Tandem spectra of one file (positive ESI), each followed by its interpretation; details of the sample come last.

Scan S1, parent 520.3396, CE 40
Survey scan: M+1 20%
54.006 3
60.082 13 C3H10N+
71.074 7
86.097 53 C5H12N+
104.108 74 C5H14NO+
125.000 28 C2H6O4P+
184.073 100 C5H15NO4P+
290.068 4
301.780 8
322.271 6
466.799 3
502.332 6 C26H49NO6P+ (H2O lost)
520.338 25 C26H51NO7P+ (precursor)
Assignment: [M+H]+ of LPC 18:2, C26H50NO7P (rule-based lipid annotation). Elutes at 81 s.

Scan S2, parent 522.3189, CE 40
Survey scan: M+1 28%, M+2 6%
60.082 6 C3H10N+
71.074 2
86.097 28 C5H12N+
98.985 2
125.000 20 C2H6O4P+
184.074 100 C5H15NO4P+
522.323 4 C25H49NO8P+ (precursor)
Assignment: [M]+ of PC 17:1, C25H49NO8P. Confidence 0.93. Elutes at 67 s.

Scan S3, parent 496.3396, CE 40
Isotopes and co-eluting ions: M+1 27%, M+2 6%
60.082 6 C3H10N+
86.097 28 C5H12N+
125.000 19 C2H6O4P+
184.074 100 C5H15NO4P+
496.339 4 C24H51NO7P+ (precursor)
Assignment: Ion formula C24H51NO7P+; adduct and structure open. Confidence 1.00. Elutes at 80 s.

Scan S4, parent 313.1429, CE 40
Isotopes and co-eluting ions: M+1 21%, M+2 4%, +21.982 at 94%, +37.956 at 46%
65.039 2
91.055 100 C7H7+
149.023 36 C8H5O3+
Assignment: [M+H]+ of C19H20O4: Benzyl butyl phthalate, CCCCOC(=O)c1ccccc1C(=O)OCc1ccccc1, or an isomer much like it. Confidence 0.98. Elutes at 69 s.
Chance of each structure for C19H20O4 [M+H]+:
Benzyl butyl phthalate, CCCCOC(=O)c1ccccc1C(=O)OCc1ccccc1: 43%
not listed: 57%

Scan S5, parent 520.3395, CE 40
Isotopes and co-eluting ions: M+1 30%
60.082 7 C3H10N+
71.074 2
86.097 29 C5H12N+
104.108 3
125.000 21 C2H6O4P+
184.046 2
184.074 100 C5H15NO4P+
301.809 6
520.343 4 C26H51NO7P+ (precursor)
Assignment: lysophosphatidylcholine; LPC 18:2; C26H50NO7P; [M+H]+. Elutes at 68 s.

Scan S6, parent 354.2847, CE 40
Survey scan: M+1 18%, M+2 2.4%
55.055 4 C4H7+
57.071 8 C4H9+
59.050 41 C3H7O+
87.045 12 C4H7O2+
89.061 3
101.097 3
103.076 100 C5H11O2+
119.071 4
163.133 3
175.133 4
Assignment: Ion C17H40NO6+, likely [M+NH4]+ of C17H36O6; structure open. Likely class: Organooxygen compounds. Confidence 0.95. Elutes at 68 s.
Chance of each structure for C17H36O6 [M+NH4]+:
CCCCOCCOCCOCOCCOCCOCCCC: 38%
not listed: 62%

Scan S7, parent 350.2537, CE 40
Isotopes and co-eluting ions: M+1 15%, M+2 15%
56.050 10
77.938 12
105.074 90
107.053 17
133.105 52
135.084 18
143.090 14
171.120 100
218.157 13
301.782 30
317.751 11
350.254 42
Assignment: Unknown. Elutes at 73 s.

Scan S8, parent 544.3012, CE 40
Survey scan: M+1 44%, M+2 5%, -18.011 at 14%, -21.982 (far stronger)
55.055 11 C4H7+
69.071 15 C5H9+
71.075 9
81.071 10 C6H9+
82.963 8
86.097 81 C5H12N+
95.087 10 C7H11+
104.108 19 C5H14NO+
110.929 7
125.001 21
146.982 70 C2H5NaO4P+
159.128 9
184.074 100
301.802 18
485.227 47
544.294 37
Assignment: Ion formula C25H48NNaO8P+; adduct and structure open. This ion alone may not settle the call. Confidence 0.97. Elutes at 73 s.

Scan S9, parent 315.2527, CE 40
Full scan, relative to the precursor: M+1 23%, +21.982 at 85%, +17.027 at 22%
55.055 17 C4H7+
69.071 31 C5H9+
72.081 9
79.055 15 C6H7+
81.070 28 C6H9+
93.071 33 C7H9+
95.086 15 C7H11+
97.065 11 C6H9O+
97.102 16 C7H13+
111.117 14 C8H15+
121.101 74 C9H13+
139.112 61
148.025 22
149.097 12 C10H13O+
157.122 12
185.118 22 C10H17O3+
203.128 100
259.191 39
264.759 11
301.804 14
Assignment: Dibutyl sebacate, C18H34O4, [M+H]+, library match (level 2). SMILES CCCCOC(=O)CCCCCCCCC(=O)OCCCC. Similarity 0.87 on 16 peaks. Elutes at 68 s.

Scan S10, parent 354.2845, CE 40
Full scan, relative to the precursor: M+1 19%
55.055 3
57.071 6 C4H9+
59.050 37 C3H7O+
87.045 12 C4H7O2+
89.061 3
101.097 3
103.076 100 C5H11O2+
119.071 4 C5H11O3+
163.133 3
175.134 4 C9H19O3+
Assignment: Ion C17H40NO6+, likely [M+NH4]+ of C17H36O6; structure open. Likely class: Organooxygen compounds. Confidence 0.95. Elutes at 81 s.
Chance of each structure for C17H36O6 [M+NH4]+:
CCCCOCCOCCOCOCCOCCOCCCC: 38%
not listed: 62%

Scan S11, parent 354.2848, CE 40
55.055 4
57.071 6 C4H9+
59.050 36 C3H7O+
87.045 13 C4H7O2+
89.060 3
101.097 3
103.076 100 C5H11O2+
119.071 4
163.133 4
175.133 4
Assignment: Ion C17H40NO6+, likely [M+NH4]+ of C17H36O6; structure open. Likely class: Organooxygen compounds. Confidence 0.95. Elutes at 64 s.
Chance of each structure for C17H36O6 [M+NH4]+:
CCCCOCCOCCOCOCCOCCOCCCC: 38%
not listed: 62%

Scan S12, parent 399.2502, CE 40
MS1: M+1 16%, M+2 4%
55.055 39 C4H7+
57.071 100 C4H9+
74.919 16
83.086 20 C6H11+
85.029 70
86.033 17
101.097 25 C6H13O+
199.074 95 C6H16O5P+
206.183 16
239.939 15
299.162 54
301.790 25
Assignment: Tentative: Tri(butoxyethyl)phosphate (C18H39O7P, [M+H]+), CCCCOCCOP(=O)(OCCOCCCC)OCCOCCCC, or a close isomer. Compound class: Organic acids and derivatives > Organic phosphoric acids and derivatives. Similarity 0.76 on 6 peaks. Elutes at 78 s.

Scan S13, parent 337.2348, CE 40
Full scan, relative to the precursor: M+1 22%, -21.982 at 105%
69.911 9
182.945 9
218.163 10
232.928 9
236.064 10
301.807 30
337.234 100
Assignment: Unassigned. Elutes at 65 s.

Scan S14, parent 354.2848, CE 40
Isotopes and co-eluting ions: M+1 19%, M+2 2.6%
55.055 4
57.071 7 C4H9+
59.050 36 C3H7O+
87.045 12 C4H7O2+
89.061 2
101.097 3
103.076 100 C5H11O2+
119.071 4 C5H11O3+
163.133 3
175.133 4 C9H19O3+
Assignment: Ion C17H40NO6+, likely [M+NH4]+ of C17H36O6; structure open. Confidence 0.95. Elutes at 77 s.
Chance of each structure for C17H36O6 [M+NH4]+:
CCCCOCCOCCOCOCCOCCOCCCC: 38%
not listed: 62%

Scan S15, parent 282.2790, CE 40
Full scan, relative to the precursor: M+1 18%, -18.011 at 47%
55.055 22 C4H7+
60.045 27 C2H6NO+
67.055 20 C5H7+
69.071 15 C5H9+
70.066 18 C4H8N+
79.055 9 C6H7+
81.071 19 C6H9+
93.071 8 C7H9+
95.086 22 C7H11+
99.011 7
168.801 8
258.063 7
264.269 71 C18H34N+ (H2O lost)
282.280 100 C18H36NO+ (precursor)
Assignment: Ion formula C18H36NO+; adduct and structure open. Confidence 0.99. Elutes at 71 s.
Chance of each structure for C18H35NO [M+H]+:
1-aminooctadeca-3,9-dien-2-ol, CCCCCCCCC=CCCCCC=CC(O)CN: 13%
2-aminooctadeca-4,6-dien-1-ol, CCCCCCCCCCCC=CC=CCC(N)CO: 8%
not listed: 79%

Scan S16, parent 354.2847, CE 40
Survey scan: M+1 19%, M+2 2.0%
55.055 3
57.071 6 C4H9+
59.050 34 C3H7O+
87.045 11 C4H7O2+
89.060 3
101.097 3
103.076 100 C5H11O2+
119.071 4
163.133 3
175.133 4
Assignment: Ion C17H40NO6+, likely [M+NH4]+ of C17H36O6; structure open. Likely class: Organooxygen compounds. Confidence 0.95. Elutes at 73 s.
Chance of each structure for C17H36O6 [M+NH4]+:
CCCCOCCOCCOCOCCOCCOCCCC: 38%
not listed: 62%

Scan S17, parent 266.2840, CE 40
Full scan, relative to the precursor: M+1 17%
55.055 9 C4H7+
57.071 1 C4H9+
58.066 3 C3H8N+
67.055 2 C5H7+
69.071 7 C5H9+
70.066 4 C4H8N+
73.875 1
78.958 1
81.071 3 C6H9+
83.086 3 C6H11+
95.086 3 C7H11+
97.102 2 C7H13+
266.285 100 C18H36N+ (precursor)
Assignment: Ion formula C18H36N+; adduct and structure open. May be an in-source fragment. Confidence 1.00. Elutes at 78 s.

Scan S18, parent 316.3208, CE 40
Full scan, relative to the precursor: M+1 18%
56.975 5
57.071 15 C4H9+
60.045 8
70.066 9
71.087 10 C5H11+
85.102 5 C6H13+
88.077 10
106.087 16
225.192 4
301.791 10
316.321 100 C19H42NO2+ (precursor)
Assignment: Ion formula C19H42NO2+; adduct and structure open. Confidence 1.00. Elutes at 64 s.

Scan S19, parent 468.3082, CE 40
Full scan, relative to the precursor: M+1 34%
86.097 45 C5H12N+
88.113 11 C5H14N+
89.060 20 C4H9O2+
104.107 62 C5H14NO+
125.000 24 C2H6O4P+
184.074 100 C5H15NO4P+
244.951 11
265.957 12
301.798 26
393.193 12
468.309 33 C22H47NO7P+ (precursor)
Assignment: Lipid: LPC 14:0 (C22H46NO7P, [M+H]+). Elutes at 61 s.

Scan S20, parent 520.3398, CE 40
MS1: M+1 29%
60.082 7 C3H10N+
86.097 23 C5H12N+
98.985 3
104.108 11 C5H14NO+
125.000 16 C2H6O4P+
184.046 2
184.074 100 C5H15NO4P+
301.800 3
520.342 5 C26H51NO7P+ (precursor)
Assignment: lysophosphatidylcholine; LPC 18:2; C26H50NO7P; [M+H]+. Elutes at 72 s.

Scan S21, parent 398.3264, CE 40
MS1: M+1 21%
55.055 2
57.034 3
60.082 15 C3H10N+
85.029 100 C4H5O2+
301.804 3
339.253 3
398.327 58 C23H44NO4+ (precursor)
Assignment: Ion formula C23H44NO4+; adduct and structure open. Likely class: Fatty Acyls. Confidence 1.00. Elutes at 70 s.

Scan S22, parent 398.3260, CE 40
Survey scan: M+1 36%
60.082 10 C3H10N+
85.029 100 C4H5O2+
301.787 11
398.328 62 C23H44NO4+ (precursor)
Assignment: Ion formula C23H44NO4+; adduct and structure open. Likely class: Fatty Acyls. Confidence 0.92. Elutes at 80 s.

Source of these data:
Organism: Homo sapiens
MS platform: Thermo Q Exactive HF hybrid Orbitrap
Sample metadata: material: A549 cells; time: 4 days; strain: A549; treatment: mock infection (DMEM only)
Title: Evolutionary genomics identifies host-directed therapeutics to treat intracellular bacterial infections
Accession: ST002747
